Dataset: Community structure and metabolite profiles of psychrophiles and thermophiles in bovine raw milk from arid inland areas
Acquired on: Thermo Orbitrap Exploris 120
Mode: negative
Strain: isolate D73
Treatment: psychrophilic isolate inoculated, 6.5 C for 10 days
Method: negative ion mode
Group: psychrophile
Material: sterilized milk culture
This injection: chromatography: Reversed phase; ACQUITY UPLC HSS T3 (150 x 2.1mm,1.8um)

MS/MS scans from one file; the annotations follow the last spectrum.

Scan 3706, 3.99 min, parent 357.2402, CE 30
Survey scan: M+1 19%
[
58.030[0.06] (C2H4NO-)
114.093[0.07] (C6H12NO-)
135.822[0.02]
145.098[0.03] (C6H13N2O2-)
174.956[0.06]
187.109[0.19] (C8H15N2O3-)
199.182[0.03] (C11H23N2O-)
234.029[0.02]
240.181[0.03]
241.160[0.03] (C17H21O-)
241.193[0.11] (C13H25N2O2-)
243.170[0.05]
259.132[0.03]
259.167[0.59] (C12H23N2O4-)
260.168[0.02]
285.183[0.14] (C14H25N2O4-)
339.232[0.03]
357.240[1.00] (C18H33N2O5- (precursor))
]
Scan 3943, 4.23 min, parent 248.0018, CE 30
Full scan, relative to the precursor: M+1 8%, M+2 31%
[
57.976[1.00] (CNS-)
165.024[0.15] (C6H5N4S-)
221.117[0.15]
221.773[0.15]
238.030[0.12]
]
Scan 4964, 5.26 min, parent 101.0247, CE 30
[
59.014[0.26] (C2H3O2-)
73.030[0.84] (C3H5O2-)
101.025[1.00] (C4H5O3- (precursor))
]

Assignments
3706 (357.2402): C18H33N2O5-; most likely C18H34N2O5 as [M-H]-. No structure assigned. Estimated probability 0.97.
3943 (248.0018): Best structure, with high confidence: Clothianidin, CN=C(NCc1cnc(Cl)s1)N[N+](=O)[O-] (C6H8ClN5O2S, [M-H]-). Class: Azoles.
Ranked candidates for C6H8ClN5O2S [M-H]-: Clothianidin, CN=C(NCc1cnc(Cl)s1)N[N+](=O)[O-]: 1.00 | something else: 0.00
4964 (101.0247): Ion formula C4H5O3-; adduct and structure open.
